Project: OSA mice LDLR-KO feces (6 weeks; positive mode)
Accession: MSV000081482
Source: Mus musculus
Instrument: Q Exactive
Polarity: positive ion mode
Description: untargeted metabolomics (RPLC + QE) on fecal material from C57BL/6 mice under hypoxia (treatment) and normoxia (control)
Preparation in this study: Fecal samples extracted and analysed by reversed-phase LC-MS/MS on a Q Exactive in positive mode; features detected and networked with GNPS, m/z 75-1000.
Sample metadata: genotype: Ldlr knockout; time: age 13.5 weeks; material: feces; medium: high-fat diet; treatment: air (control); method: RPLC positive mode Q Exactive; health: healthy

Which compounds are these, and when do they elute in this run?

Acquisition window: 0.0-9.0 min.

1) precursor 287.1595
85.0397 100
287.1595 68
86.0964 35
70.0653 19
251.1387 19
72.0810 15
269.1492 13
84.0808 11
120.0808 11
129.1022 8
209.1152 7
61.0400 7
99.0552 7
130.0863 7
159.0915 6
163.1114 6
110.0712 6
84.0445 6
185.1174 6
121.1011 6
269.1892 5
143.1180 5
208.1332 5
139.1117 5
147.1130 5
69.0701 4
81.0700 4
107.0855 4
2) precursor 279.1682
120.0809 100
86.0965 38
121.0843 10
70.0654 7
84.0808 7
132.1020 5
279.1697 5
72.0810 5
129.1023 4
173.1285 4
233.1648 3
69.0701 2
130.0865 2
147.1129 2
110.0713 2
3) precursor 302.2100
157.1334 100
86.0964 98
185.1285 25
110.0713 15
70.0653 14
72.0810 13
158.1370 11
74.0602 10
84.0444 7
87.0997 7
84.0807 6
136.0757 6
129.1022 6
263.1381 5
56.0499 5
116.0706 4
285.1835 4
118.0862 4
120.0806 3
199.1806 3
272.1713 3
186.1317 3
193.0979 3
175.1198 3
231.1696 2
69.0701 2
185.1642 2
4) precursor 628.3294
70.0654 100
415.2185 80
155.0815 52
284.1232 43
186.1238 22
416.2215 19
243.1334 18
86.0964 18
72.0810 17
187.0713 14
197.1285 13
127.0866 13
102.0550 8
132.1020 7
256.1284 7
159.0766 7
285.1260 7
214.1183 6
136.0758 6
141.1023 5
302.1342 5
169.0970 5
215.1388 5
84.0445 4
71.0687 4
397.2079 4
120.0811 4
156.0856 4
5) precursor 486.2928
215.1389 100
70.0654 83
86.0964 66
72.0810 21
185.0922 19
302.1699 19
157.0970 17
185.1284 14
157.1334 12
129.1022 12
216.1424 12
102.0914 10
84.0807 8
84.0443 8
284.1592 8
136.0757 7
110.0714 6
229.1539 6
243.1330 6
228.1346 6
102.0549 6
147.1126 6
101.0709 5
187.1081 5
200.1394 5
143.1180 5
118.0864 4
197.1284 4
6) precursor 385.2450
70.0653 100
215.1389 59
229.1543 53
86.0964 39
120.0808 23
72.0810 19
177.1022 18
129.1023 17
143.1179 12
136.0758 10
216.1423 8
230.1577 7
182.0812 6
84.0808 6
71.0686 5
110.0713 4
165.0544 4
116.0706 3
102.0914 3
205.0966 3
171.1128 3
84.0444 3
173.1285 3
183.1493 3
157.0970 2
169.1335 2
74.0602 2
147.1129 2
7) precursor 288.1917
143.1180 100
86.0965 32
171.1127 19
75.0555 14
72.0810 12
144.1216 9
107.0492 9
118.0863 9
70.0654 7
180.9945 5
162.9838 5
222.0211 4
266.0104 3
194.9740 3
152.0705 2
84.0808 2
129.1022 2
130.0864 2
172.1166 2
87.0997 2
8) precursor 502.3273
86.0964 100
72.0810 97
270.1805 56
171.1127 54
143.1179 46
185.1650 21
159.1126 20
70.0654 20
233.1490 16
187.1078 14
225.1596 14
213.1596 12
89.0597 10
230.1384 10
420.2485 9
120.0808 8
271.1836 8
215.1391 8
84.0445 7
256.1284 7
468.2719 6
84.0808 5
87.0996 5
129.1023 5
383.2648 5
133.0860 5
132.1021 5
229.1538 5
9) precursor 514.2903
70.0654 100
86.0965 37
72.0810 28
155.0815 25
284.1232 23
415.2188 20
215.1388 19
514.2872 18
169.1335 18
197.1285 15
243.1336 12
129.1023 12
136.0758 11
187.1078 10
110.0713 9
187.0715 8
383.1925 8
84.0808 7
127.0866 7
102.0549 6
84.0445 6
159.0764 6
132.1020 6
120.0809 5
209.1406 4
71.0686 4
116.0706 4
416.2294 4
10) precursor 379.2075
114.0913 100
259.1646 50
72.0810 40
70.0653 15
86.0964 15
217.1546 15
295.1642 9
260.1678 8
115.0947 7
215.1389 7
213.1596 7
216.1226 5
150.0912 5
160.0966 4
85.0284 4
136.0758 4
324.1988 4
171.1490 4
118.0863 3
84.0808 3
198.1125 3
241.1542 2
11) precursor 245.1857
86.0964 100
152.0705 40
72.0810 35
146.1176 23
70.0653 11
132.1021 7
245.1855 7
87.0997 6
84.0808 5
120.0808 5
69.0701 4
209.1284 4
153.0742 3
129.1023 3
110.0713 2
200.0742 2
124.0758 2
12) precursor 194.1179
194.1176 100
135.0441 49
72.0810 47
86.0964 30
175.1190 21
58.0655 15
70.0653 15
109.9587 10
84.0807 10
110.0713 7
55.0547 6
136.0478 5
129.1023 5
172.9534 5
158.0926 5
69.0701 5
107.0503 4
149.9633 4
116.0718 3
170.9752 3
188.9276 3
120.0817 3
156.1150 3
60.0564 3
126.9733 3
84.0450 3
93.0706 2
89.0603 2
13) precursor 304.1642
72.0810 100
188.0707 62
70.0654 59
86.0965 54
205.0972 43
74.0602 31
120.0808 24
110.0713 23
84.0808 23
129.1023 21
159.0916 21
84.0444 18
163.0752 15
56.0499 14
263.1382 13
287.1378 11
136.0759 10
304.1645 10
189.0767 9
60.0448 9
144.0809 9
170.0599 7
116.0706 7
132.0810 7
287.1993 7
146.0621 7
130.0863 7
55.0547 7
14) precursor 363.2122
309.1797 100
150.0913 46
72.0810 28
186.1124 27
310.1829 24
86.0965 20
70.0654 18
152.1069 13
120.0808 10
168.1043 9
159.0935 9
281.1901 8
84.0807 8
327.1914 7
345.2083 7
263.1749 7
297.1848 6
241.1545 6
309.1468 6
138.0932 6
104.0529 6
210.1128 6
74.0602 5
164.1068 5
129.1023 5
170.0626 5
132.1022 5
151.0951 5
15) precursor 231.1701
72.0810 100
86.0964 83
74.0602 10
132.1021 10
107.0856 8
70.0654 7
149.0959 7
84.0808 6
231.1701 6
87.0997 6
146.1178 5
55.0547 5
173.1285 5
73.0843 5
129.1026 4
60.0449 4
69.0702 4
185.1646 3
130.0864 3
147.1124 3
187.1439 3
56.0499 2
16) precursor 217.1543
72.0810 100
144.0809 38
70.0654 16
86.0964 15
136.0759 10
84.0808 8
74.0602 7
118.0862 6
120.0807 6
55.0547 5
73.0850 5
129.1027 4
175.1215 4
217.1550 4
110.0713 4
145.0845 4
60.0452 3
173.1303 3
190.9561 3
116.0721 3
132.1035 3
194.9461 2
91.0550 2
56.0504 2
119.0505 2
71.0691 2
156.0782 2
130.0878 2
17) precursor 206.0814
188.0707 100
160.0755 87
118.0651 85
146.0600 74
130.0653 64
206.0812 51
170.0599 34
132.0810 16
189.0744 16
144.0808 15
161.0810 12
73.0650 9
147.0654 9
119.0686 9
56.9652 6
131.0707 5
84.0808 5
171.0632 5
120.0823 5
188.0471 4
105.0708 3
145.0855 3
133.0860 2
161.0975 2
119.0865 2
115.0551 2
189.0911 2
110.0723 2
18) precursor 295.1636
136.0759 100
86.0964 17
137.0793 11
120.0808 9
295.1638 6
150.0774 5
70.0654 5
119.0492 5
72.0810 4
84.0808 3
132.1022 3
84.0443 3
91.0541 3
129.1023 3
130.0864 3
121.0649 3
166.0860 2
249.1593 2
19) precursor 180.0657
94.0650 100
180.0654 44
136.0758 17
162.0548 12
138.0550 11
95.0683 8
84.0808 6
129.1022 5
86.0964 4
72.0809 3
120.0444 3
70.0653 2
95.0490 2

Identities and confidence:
1 (287.1595): C13H23N2O5+; most likely C13H22N2O5 as [M+H]+. No structure assigned. Elutes at 2.3 min.
Peak formulas, by exact mass: 69.0701: C5H9+; 70.0653: C4H8N+; 72.0810: C4H10N+; 81.0700: C6H9+; 84.0445: C4H6NO+; 84.0808: C5H10N+; 85.0397: C3H5N2O+; 86.0964: C5H12N+; 99.0552: C4H7N2O+; 107.0855: C8H11+; 120.0808: C8H10N+; 121.1011: C9H13+; 129.1022: C6H13N2O+; 130.0863: C6H12NO2+; 139.1117: C9H15O+; 143.1180: C7H15N2O+; 147.1130: C6H15N2O2+; 159.0915: C10H11N2+; 163.1114: C11H15O+; 185.1174: C10H17O3+; 208.1332: C12H18NO2+ loss of CH5NO3; 251.1387: C13H19N2O3+ loss of 2 H2O; 269.1492: C13H21N2O4+ loss of H2O; 287.1595: C13H23N2O5+ precursor
2 (279.1682): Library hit: H-Phe-Leu-OH; C15H22N2O3; [M+H]+; CC(C)CC(NC(=O)C(N)Cc1ccccc1)C(=O)O. Ambiguous: H-Leu-Phe-OH (CC(C)CC(N)C(=O)NC(Cc1ccccc1)C(=O)O) fits too. Class: Carboxylic acids and derivatives. Elutes at 2.3 min.
Peak formulas, by exact mass: 70.0654: C4H8N+; 72.0810: C4H10N+; 84.0808: C5H10N+; 86.0965: C5H12N+; 120.0809: C8H10N+; 129.1023: C6H13N2O+; 130.0865: C6H12NO2+; 132.1020: C6H14NO2+; 147.1129: C6H15N2O2+; 233.1648: C14H21N2O+ loss of CH2O2; 279.1697: C15H23N2O3+ precursor
3 (302.2100): C14H28N3O4+; most likely C14H27N3O4 as [M+H]+. No structure assigned. Estimated probability 0.99. Elutes at 1.7 min.
Peak formulas, by exact mass: 56.0499: C3H6N+; 70.0653: C4H8N+; 72.0810: C4H10N+; 74.0602: C3H8NO+; 84.0444: C4H6NO+; 84.0807: C5H10N+; 86.0964: C5H12N+; 110.0713: C5H8N3+; 129.1022: C6H13N2O+; 136.0757: C8H10NO+; 157.1334: C8H17N2O+; 185.1285: C9H17N2O2+
Ranked candidates for C14H27N3O4 [M+H]+: 0.11 Ala-Ile-Val, CCC(C)C(NC(=O)C(C)N)C(=O)NC(C(=O)O)C(C)C; 0.05 Ala-Leu-Val, CC(C)CC(NC(=O)C(C)N)C(=O)NC(C(=O)O)C(C)C; 0.84 something else
4 (628.3294): C27H46N7O10+; most likely C27H45N7O10 as [M+H]+. No structure assigned. Likely class: Carboxylic acids and derivatives. Estimated probability 0.92. Elutes at 2.3 min.
Peak formulas, by exact mass: 70.0654: C4H8N+; 72.0810: C4H10N+; 84.0445: C4H6NO+; 86.0964: C5H12N+; 102.0550: C4H8NO2+; 127.0866: C6H11N2O+; 132.1020: C6H14NO2+; 136.0758: C8H10NO+; 141.1023: C7H13N2O+; 155.0815: C7H11N2O2+; 159.0766: C6H11N2O3+; 169.0970: C8H13N2O2+; 186.1238: C8H16N3O2+; 197.1285: C10H17N2O2+; 214.1183: C9H16N3O3+; 215.1388: C10H19N2O3+; 256.1284: C11H18N3O4+; 284.1232: C12H18N3O5+; 415.2185: C18H31N4O7+
5 (486.2928): C22H40N5O7+; most likely C22H39N5O7 as [M+H]+. No structure assigned. Likely class: Polypeptides. Estimated probability 0.99. Elutes at 2.0 min.
Peak formulas, by exact mass: 70.0654: C4H8N+; 72.0810: C4H10N+; 84.0443: C4H6NO+; 84.0807: C5H10N+; 86.0964: C5H12N+; 101.0709: C4H9N2O+; 102.0549: C4H8NO2+; 102.0914: C5H12NO+; 110.0714: C5H8N3+; 118.0864: C5H12NO2+; 129.1022: C6H13N2O+; 136.0757: C8H10NO+; 143.1180: C7H15N2O+; 147.1126: C6H15N2O2+; 157.0970: C7H13N2O2+; 157.1334: C8H17N2O+; 185.0922: C8H13N2O3+; 185.1284: C9H17N2O2+; 187.1081: C8H15N2O3+; 200.1394: C9H18N3O2+; 215.1389: C10H19N2O3+; 228.1346: C10H18N3O3+; 229.1539: C11H21N2O3+; 243.1330: C11H19N2O4+; 284.1592: C13H22N3O4+; 302.1699: C13H24N3O5+
6 (385.2450): C18H33N4O5+; most likely C18H32N4O5 as [M+H]+. No structure assigned. Likely class: Polypeptides. Estimated probability 0.98. Elutes at 2.3 min.
Peak formulas, by exact mass: 70.0653: C4H8N+; 72.0810: C4H10N+; 84.0808: C5H10N+; 86.0964: C5H12N+; 110.0713: C5H8N3+; 120.0808: C8H10N+; 129.1023: C6H13N2O+; 136.0758: C8H10NO+; 143.1179: C7H15N2O+; 177.1022: C10H13N2O+; 182.0812: C9H12NO3+; 215.1389: C10H19N2O3+; 229.1543: C11H21N2O3+
7 (288.1917): C13H26N3O4+; most likely C13H25N3O4 as [M+H]+. No structure assigned. Estimated probability 0.96. Elutes at 1.6 min.
Peak formulas, by exact mass: 70.0654: C4H8N+; 72.0810: C4H10N+; 75.0555: C2H7N2O+; 86.0965: C5H12N+; 107.0492: C7H7O+; 118.0863: C5H12NO2+; 143.1180: C7H15N2O+; 171.1127: C8H15N2O2+
Ranked candidates for C13H25N3O4 [M+H]+: 0.23 Gly-Ile-Val, CCC(C)C(NC(=O)CN)C(=O)NC(C(=O)O)C(C)C; 0.07 Gly-Leu-Val, CC(C)CC(NC(=O)CN)C(=O)NC(C(=O)O)C(C)C; 0.70 something else
8 (502.3273): C23H44N5O7+; most likely C23H43N5O7 as [M+H]+. No structure assigned. Elutes at 2.4 min.
Peak formulas, by exact mass: 70.0654: C4H8N+; 72.0810: C4H10N+; 84.0445: C4H6NO+; 84.0808: C5H10N+; 86.0964: C5H12N+; 89.0597: C4H9O2+; 120.0808: C8H10N+; 129.1023: C6H13N2O+; 132.1021: C6H14NO2+; 133.0860: C6H13O3+; 143.1179: C7H15N2O+; 159.1126: C7H15N2O2+; 171.1127: C8H15N2O2+; 185.1650: C10H21N2O+; 187.1078: C8H15N2O3+; 213.1596: C11H21N2O2+; 215.1391: C10H19N2O3+; 225.1596: C12H21N2O2+; 229.1538: C11H21N2O3+; 233.1490: C10H21N2O4+; 256.1284: C11H18N3O4+; 270.1805: C13H24N3O3+; 383.2648: C19H35N4O4+
9 (514.2903): C23H40N5O8+; most likely C23H39N5O8 as [M+H]+. No structure assigned. Estimated probability 0.96. Elutes at 2.0 min.
Peak formulas, by exact mass: 70.0654: C4H8N+; 72.0810: C4H10N+; 84.0445: C4H6NO+; 84.0808: C5H10N+; 86.0965: C5H12N+; 102.0549: C4H8NO2+; 110.0713: C5H8N3+; 116.0706: C5H10NO2+; 120.0809: C8H10N+; 127.0866: C6H11N2O+; 129.1023: C6H13N2O+; 132.1020: C6H14NO2+; 136.0758: C8H10NO+; 155.0815: C7H11N2O2+; 159.0764: C6H11N2O3+; 169.1335: C9H17N2O+; 187.0715: C7H11N2O4+; 187.1078: C8H15N2O3+; 197.1285: C10H17N2O2+; 209.1406: C10H17N4O+; 215.1388: C10H19N2O3+; 243.1336: C11H19N2O4+; 284.1232: C12H18N3O5+; 383.1925: C17H27N4O6+; 415.2188: C18H31N4O7+ loss of C5H9NO; 514.2872: C23H40N5O8+ precursor
Ranked candidates for C23H39N5O8 [M+H]+: 0.09 CC(C)CC(NC(=O)C(CCC(=O)O)NC(=O)CNC(=O)C1CCCN1C(=O)C(N)C(C)C)C(=O)O (in silico); 0.04 CCC(C)C(NC(=O)C(CCC(=O)O)NC(=O)CNC(=O)C1CCCN1C(=O)C(N)C(C)C)C(=O)O (in silico); 0.87 something else
10 (379.2075): C16H31N2O8+; most likely C16H30N2O8 as [M+H]+. No structure assigned. Likely class: Carboxylic acids and derivatives. Elutes at 1.9 min.
Peak formulas, by exact mass: 70.0653: C4H8N+; 72.0810: C4H10N+; 85.0284: C4H5O2+; 86.0964: C5H12N+; 114.0913: C6H12NO+; 150.0912: C9H12NO+; 160.0966: C7H14NO3+; 213.1596: C11H21N2O2+; 215.1389: C10H19N2O3+; 216.1226: C10H18NO4+; 217.1546: C10H21N2O3+; 259.1646: C12H23N2O4+; 295.1642: C15H23N2O4+ loss of CH8O4
11 (245.1857): C12H25N2O3+; most likely C12H24N2O3 as [M+H]+. No structure assigned. Likely class: Carboxylic acids and derivatives. Elutes at 2.3 min.
Peak formulas, by exact mass: 69.0701: C5H9+; 70.0653: C4H8N+; 72.0810: C4H10N+; 84.0808: C5H10N+; 86.0964: C5H12N+; 120.0808: C8H10N+; 132.1021: C6H14NO2+; 146.1176: C7H16NO2+ loss of C5H9NO; 245.1855: C12H25N2O3+ precursor
12 (194.1179): Ion formula C11H16NO2+; adduct and structure open. Elutes at 1.6 min.
Peak formulas, by exact mass: 55.0547: C4H7+; 58.0655: C3H8N+; 69.0701: C5H9+; 70.0653: C4H8N+; 72.0810: C4H10N+; 84.0450: C4H6NO+; 84.0807: C5H10N+; 86.0964: C5H12N+; 93.0706: C7H9+; 107.0503: C7H7O+ loss of C4H9NO; 116.0718: C5H10NO2+ loss of C6H6; 120.0817: C8H10N+ loss of C3H6O2; 135.0441: C8H7O2+ loss of C3H9N; 194.1176: C11H16NO2+ precursor
13 (304.1642): C16H21N3O3, [M+H]+: Val-trp or an isomer (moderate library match). c1(CC(NC(=O)C(N)C(C)C)C(=O)O)c[nH]c2ccccc12. Elutes at 2.1 min.
Peak formulas, by exact mass: 55.0547: C4H7+; 56.0499: C3H6N+; 60.0448: C2H6NO+; 70.0654: C4H8N+; 72.0810: C4H10N+; 74.0602: C3H8NO+; 84.0444: C4H6NO+; 84.0808: C5H10N+; 86.0965: C5H12N+; 110.0713: C5H8N3+; 116.0706: C5H10NO2+; 120.0808: C8H10N+; 129.1023: C6H13N2O+; 130.0863: C6H12NO2+; 132.0810: C9H10N+; 136.0759: C8H10NO+; 144.0809: C10H10N+; 159.0916: C10H11N2+; 163.0752: C10H11O2+; 170.0599: C11H8NO+; 188.0707: C11H10NO2+; 205.0972: C11H13N2O2+ loss of C5H9NO; 287.1378: C16H19N2O3+ loss of NH3; 304.1645: C16H22N3O3+ precursor
14 (363.2122): C16H31N2O7+; most likely C16H30N2O7 as [M+H]+. No structure assigned. Likely class: Carboxylic acids and derivatives. Estimated probability 0.91. Elutes at 1.6 min.
Peak formulas, by exact mass: 70.0654: C4H8N+; 72.0810: C4H10N+; 74.0602: C3H8NO+; 84.0807: C5H10N+; 86.0965: C5H12N+; 120.0808: C8H10N+; 129.1023: C6H13N2O+; 132.1022: C6H14NO2+; 150.0913: C9H12NO+; 152.1069: C9H14NO+; 164.1068: C10H14NO+; 186.1124: C9H16NO3+; 241.1545: C12H21N2O3+; 263.1749: C15H23N2O2+; 309.1797: C16H25N2O4+ loss of 3 H2O; 327.1914: C16H27N2O5+ loss of 2 H2O
15 (231.1701): C11H23N2O3+; most likely C11H22N2O3 as [M+H]+. No structure assigned. Likely class: Carboxylic acids and derivatives. Elutes at 1.6 min.
Peak formulas, by exact mass: 55.0547: C4H7+; 70.0654: C4H8N+; 72.0810: C4H10N+; 74.0602: C3H8NO+; 84.0808: C5H10N+; 86.0964: C5H12N+; 107.0856: C8H11+; 132.1021: C6H14NO2+ loss of C5H9NO; 146.1178: C7H16NO2+ loss of C4H7NO; 149.0959: C10H13O+ loss of CH10N2O2; 173.1285: C8H17N2O2+ loss of C3H6O; 231.1701: C11H23N2O3+ precursor
Ranked candidates for C11H22N2O3 [M+H]+: 0.08 Valylleucine, CC(C)CC(NC(=O)C(N)C(C)C)C(=O)O; 0.05 ValylIsoleucine, CCC(C)C(NC(=O)C(N)C(C)C)C(=O)O; 0.87 something else
16 (217.1543): C10H21N2O3+; most likely C10H20N2O3 as [M+H]+. No structure assigned. Likely class: Carboxylic acids and derivatives. Elutes at 1.6 min.
Peak formulas, by exact mass: 55.0547: C4H7+; 70.0654: C4H8N+; 72.0810: C4H10N+; 74.0602: C3H8NO+; 84.0808: C5H10N+; 86.0964: C5H12N+; 118.0862: C5H12NO2+ loss of C5H9NO; 120.0807: C8H10N+ loss of C2H11NO3; 129.1027: C6H13N2O+ loss of C4H8O2; 136.0759: C8H10NO+ loss of C2H11NO2; 217.1550: C10H21N2O3+ precursor
17 (206.0814): C11H11NO3, seen as [M+H]+. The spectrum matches Indolelactic acid, O=C(O)C(O)Cc1c[nH]c2ccccc12 (MSI level 2). Elutes at 2.5 min.
Peak formulas, by exact mass: 115.0551: C9H7+ loss of C2H5NO3; 118.0651: C8H8N+ loss of C3H4O3; 130.0653: C9H8N+ indolylmethyl (quinolinium); 132.0810: C9H10N+ loss of C2H2O3; 144.0808: C10H10N+ loss of CH2O3; 146.0600: C9H8NO+ loss of C2H4O2; 160.0755: C10H10NO+ loss of CH2O2; 170.0599: C11H8NO+ loss of 2 H2O; 188.0707: C11H10NO2+ loss of H2O; 206.0812: C11H12NO3+ precursor
18 (295.1636): Neutral formula C15H22N2O4 ([M+H]+); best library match H-Tyr-Leu-OH, SMILES CC(C)CC(NC(=O)C(N)Cc1ccc(O)cc1)C(=O)O. Regioisomers cannot be ruled out by MS2. Class: Organic acids and derivatives / Carboxylic acids and derivatives. Elutes at 1.7 min.
Peak formulas, by exact mass: 70.0654: C4H8N+; 72.0810: C4H10N+; 84.0443: C4H6NO+; 84.0808: C5H10N+; 86.0964: C5H12N+; 91.0541: C7H7+; 119.0492: C8H7O+; 120.0808: C8H10N+; 121.0649: C8H9O+; 129.1023: C6H13N2O+; 130.0864: C6H12NO2+; 132.1022: C6H14NO2+; 136.0759: C8H10NO+; 166.0860: C9H12NO2+; 249.1593: C14H21N2O2+ loss of CH2O2; 295.1638: C15H23N2O4+ precursor
19 (180.0657): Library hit: 4-Acetamidobenzoic acid; C9H9NO3; [M+H]+; CC(=O)Nc1ccc(C(=O)O)cc1. Elutes at 1.9 min.
Peak formulas, by exact mass: 94.0650: C6H8N+ loss of C3H2O3; 120.0444: C7H6NO+ loss of C2H4O2; 136.0758: C8H10NO+ loss of CO2; 138.0550: C7H8NO2+ loss of C2H2O; 162.0548: C9H8NO2+ loss of H2O; 180.0654: C9H10NO3+ precursor
